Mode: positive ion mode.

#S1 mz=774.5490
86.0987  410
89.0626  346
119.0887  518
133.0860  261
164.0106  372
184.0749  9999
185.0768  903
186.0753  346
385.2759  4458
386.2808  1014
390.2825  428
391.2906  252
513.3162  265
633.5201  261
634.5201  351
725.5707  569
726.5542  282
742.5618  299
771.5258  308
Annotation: Level 4: C45H77NO7P+. RT = 8.4 min.
Peak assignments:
- 385.2759 = C25H37O3+

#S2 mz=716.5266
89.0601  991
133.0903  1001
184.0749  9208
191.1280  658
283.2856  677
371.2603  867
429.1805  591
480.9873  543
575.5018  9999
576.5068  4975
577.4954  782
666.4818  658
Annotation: The ion is C39H75NO8P+. Class: Glycerophospholipids. (p = 1.00). RT = 8.6 min.
Peak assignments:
- 577.4954 = C33H70O5P+
- 575.5018 = C37H67O4+
- 371.2603 = C24H35O3+
- 191.1280 = C9H19O4+

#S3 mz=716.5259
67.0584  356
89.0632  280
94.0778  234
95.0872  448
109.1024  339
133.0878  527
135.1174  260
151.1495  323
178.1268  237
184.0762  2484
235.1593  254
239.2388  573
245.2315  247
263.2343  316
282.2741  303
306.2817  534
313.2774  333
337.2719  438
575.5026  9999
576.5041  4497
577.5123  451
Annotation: The ion is C39H75NO8P+. Class: Glycerophospholipids. (p = 1.00). RT = 8.6 min.
Peak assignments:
- 575.5026 = C37H67O4+
- 184.0762 = C12H10NO+

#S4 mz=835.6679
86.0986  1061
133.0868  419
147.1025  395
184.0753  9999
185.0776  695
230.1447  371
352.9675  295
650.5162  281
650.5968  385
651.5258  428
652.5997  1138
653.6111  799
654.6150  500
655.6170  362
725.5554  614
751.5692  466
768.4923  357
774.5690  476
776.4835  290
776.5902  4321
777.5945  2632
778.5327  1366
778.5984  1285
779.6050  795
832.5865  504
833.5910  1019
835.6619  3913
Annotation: The ion is C47H93N2NaO6P+. Class: Sphingolipids. (p = 0.93). RT = 8.8 min.
Peak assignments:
- 835.6619 = C47H93N2NaO6P+ (precursor)
- 779.6050 = C43H85N2NaO6P+ (loss of C4H8)
- 776.5902 = C44H84NNaO6P+ (loss of C3H9N)
- 725.5554 = C39H79N2NaO6P+
- 652.5997 = C42H79NNaO2+
- 651.5258 = C38H72N2O4P+
- 184.0753 = C12H10NO+

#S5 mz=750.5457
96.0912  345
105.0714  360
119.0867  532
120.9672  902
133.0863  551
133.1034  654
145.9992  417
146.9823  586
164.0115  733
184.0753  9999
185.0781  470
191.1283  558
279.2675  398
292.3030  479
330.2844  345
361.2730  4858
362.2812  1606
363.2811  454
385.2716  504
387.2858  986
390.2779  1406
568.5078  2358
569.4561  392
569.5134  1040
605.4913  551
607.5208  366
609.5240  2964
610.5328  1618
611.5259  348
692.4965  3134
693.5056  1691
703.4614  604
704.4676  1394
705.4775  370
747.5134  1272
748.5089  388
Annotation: The ion is C43H77NO7P+. Class: Glycerophospholipids. (p = 0.99). RT = 8.9 min.
Peak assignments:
- 610.5328 = C37H73NO3P+
- 385.2716 = C18H42O6P+
- 362.2812 = C19H41NO3P+
- 361.2730 = C23H37O3+
- 191.1283 = C9H19O4+
- 184.0753 = C12H10NO+
- 164.0115 = C4H7NO4P+
- 119.0867 = C9H11+

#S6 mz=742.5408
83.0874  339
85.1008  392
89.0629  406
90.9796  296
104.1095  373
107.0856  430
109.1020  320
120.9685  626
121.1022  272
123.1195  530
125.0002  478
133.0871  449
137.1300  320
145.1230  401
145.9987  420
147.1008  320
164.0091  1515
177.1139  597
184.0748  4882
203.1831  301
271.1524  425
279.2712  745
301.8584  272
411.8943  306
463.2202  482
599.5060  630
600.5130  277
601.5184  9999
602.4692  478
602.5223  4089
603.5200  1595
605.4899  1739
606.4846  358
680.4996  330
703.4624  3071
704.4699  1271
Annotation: The ion is C41H77NO8P+. Class: Glycerophospholipids. (p = 0.99). RT = 8.9 min.
Peak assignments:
- 605.4899 = C34H70O6P+
- 601.5184 = C39H69O4+
- 599.5060 = C39H67O4+
- 145.1230 = C8H17O2+
- 125.0002 = C2H6O4P+
- 120.9685 = C2H2O4P+
- 107.0856 = C8H11+

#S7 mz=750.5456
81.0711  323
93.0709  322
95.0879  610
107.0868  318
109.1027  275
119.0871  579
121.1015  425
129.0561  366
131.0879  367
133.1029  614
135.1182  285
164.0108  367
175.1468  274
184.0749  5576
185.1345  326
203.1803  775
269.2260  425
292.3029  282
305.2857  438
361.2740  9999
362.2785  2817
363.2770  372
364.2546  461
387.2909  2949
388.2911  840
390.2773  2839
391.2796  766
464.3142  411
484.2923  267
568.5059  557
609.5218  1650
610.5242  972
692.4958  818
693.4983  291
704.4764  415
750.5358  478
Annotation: The ion is C43H77NO7P+. Class: Glycerophospholipids. (p = 1.00). RT = 9.0 min.
Peak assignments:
- 750.5358 = C43H77NO7P+ (precursor)
- 464.3142 = C23H47NO6P+
- 390.2773 = C20H41NO4P+
- 387.2909 = C25H39O3+
- 361.2740 = C23H37O3+
- 305.2857 = C21H37O+
- 269.2260 = C20H29+
- 203.1803 = C15H23+
- 121.1015 = C9H13+

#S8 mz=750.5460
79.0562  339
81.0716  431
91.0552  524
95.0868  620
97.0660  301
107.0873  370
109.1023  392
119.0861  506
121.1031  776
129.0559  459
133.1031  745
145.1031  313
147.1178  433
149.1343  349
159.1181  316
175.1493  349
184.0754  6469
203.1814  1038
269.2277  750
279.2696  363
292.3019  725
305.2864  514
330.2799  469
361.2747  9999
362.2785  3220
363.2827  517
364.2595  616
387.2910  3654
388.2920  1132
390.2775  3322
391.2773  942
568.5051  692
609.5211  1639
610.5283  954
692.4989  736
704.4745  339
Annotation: The ion is C43H77NO7P+. Class: Glycerophospholipids. (p = 1.00). RT = 9.1 min.
Peak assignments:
- 390.2775 = C20H41NO4P+
- 387.2910 = C25H39O3+
- 361.2747 = C23H37O3+
- 330.2799 = C22H36NO+
- 292.3019 = C20H38N+
- 269.2277 = C20H29+
- 184.0754 = C12H10NO+
- 147.1178 = C11H15+
- 119.0861 = C9H11+
- 91.0552 = C7H7+

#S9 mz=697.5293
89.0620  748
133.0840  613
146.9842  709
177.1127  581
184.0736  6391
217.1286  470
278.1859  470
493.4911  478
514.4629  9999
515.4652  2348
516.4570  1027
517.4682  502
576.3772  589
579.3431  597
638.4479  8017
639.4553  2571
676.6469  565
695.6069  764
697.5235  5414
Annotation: Ion C37H75N2NaO6P+, likely [M+Na]+ of C37H75N2O6P; structure open. (p = 0.96). RT = 9.1 min.
Peak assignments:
- 697.5235 = C37H75N2NaO6P+ (precursor)
- 146.9842 = C4H4O4P+

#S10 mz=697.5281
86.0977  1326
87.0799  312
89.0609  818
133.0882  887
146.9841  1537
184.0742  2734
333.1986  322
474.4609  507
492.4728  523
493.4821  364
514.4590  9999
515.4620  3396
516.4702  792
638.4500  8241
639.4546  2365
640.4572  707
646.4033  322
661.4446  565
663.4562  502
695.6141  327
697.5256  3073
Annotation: Ion C37H75N2NaO6P+, likely [M+Na]+ of C37H75N2O6P; structure open. Class: Sphingolipids. (p = 0.97). RT = 9.1 min.
Peak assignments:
- 697.5256 = C37H75N2NaO6P+ (precursor)
- 638.4500 = C34H66NNaO6P+ (loss of C3H9N)
- 514.4590 = C32H61NNaO2+
- 146.9841 = C4H4O4P+

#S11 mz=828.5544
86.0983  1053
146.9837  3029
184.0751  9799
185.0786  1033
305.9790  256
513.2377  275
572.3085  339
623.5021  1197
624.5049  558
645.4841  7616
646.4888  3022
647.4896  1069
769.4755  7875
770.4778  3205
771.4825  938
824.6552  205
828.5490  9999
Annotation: The ion is C46H80NNaO8P+. Class: Glycerophospholipids. (p = 0.98). RT = 9.3 min.
Peak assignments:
- 828.5490 = C46H80NNaO8P+ (precursor)
- 769.4755 = C43H71NaO8P+ (loss of C3H9N)
- 184.0751 = C12H10NO+
- 146.9837 = C4H4O4P+

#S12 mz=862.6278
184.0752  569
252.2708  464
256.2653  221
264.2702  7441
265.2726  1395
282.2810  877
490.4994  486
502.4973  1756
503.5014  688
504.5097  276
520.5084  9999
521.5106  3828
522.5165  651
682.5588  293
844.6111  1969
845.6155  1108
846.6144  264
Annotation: Lipid Hex2Cer 18:1;O2/16:0 (C46H87NO13, [M+H]+), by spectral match. Double-bond positions are not determined. (dihexosylceramide). RT = 9.5 min.
Peak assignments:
- 520.5084 = C34H66NO2+
- 502.4973 = C34H64NO+
- 490.4994 = C33H64NO+
- 282.2810 = C18H36NO+
- 264.2702 = C18H34N+
- 256.2653 = C16H34NO+

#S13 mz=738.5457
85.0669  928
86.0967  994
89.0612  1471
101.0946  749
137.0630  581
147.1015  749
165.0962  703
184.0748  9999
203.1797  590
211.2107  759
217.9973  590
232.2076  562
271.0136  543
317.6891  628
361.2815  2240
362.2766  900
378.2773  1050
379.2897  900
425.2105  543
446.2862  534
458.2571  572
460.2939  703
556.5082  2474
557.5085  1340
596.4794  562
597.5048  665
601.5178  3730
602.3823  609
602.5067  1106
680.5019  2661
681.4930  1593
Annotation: Lipid: PC O-34:5 (C42H76NO7P, [M+H]+). Only the total of carbons and double bonds is known. RT = 9.5 min.
Peak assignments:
- 680.5019 = C39H71NO6P+ (loss of C3H6O)
- 601.5178 = C39H69O4+
- 596.4794 = C35H67NO4P+
- 556.5082 = C37H66NO2+
- 425.2105 = C22H34O6P+
- 378.2773 = C19H41NO4P+
- 232.2076 = C16H26N+
- 203.1797 = C15H23+
- 147.1015 = C7H15O3+
- 86.0967 = C5H12N+

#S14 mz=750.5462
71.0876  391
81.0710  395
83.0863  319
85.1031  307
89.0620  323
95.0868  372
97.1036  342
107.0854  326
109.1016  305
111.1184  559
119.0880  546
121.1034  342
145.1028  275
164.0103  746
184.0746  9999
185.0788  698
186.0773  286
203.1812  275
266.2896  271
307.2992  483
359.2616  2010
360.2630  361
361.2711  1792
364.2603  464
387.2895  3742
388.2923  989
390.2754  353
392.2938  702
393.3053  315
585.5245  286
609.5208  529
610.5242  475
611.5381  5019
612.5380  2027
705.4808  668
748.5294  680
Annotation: The ion is C43H77NO7P+. Class: Glycerophospholipids. (p = 1.00). RT = 9.5 min.
Peak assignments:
- 612.5380 = C40H70NO3+
- 611.5381 = C41H71O3+
- 387.2895 = C25H39O3+
- 364.2603 = C18H39NO4P+
- 359.2616 = C26H33N+•
- 307.2992 = C21H39O+
- 184.0746 = C5H15NO4P+
- 164.0103 = C4H7NO4P+

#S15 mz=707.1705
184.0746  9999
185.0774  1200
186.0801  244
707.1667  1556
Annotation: Unassigned. RT = 9.5 min

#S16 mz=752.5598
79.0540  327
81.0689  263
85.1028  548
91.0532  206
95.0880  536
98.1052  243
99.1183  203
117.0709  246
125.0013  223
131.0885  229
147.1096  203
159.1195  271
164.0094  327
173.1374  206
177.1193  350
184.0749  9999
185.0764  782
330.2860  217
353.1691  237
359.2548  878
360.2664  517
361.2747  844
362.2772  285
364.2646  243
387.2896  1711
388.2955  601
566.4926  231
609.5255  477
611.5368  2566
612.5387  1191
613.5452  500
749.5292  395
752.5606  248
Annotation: The ion is best explained as C43H79NO7P+. RT = 9.7 min.
Peak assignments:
- 752.5606 = C43H79NO7P+ (precursor)
- 387.2896 = C25H39O3+
- 361.2747 = C23H37O3+
- 360.2664 = C19H39NO3P+

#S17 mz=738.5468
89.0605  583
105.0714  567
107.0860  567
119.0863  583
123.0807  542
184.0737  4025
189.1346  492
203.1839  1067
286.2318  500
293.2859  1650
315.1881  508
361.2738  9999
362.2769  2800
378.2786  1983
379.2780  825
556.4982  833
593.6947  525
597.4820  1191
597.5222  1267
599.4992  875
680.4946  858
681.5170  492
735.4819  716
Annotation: The ion is C42H77NO7P+. Class: Glycerophospholipids. (p = 1.00). RT = 9.8 min.
Peak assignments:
- 597.5222 = C40H69O3+
- 361.2738 = C23H37O3+
- 293.2859 = C20H37O+
- 184.0737 = C5H15NO4P+
- 123.0807 = C8H11O+
- 119.0863 = C9H11+
- 107.0860 = C8H11+

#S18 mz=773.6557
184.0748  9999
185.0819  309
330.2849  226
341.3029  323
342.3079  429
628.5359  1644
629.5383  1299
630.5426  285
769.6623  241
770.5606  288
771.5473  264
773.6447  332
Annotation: Lipid: SM 39:1;O2 (C44H89N2O6P, [M+H]+). Only the total of carbons and double bonds is known. RT = 9.9 min.
Peak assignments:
- 629.5383 = C36H74N2O4P+

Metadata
Organism: Homo sapiens
MS platform: maXis
Sample: material: blood serum; clinical group: inflammatory bowel disease
Title: IBD 200 Human Fecal and Serum Samples 020520
Tags: human, fecal, IBD
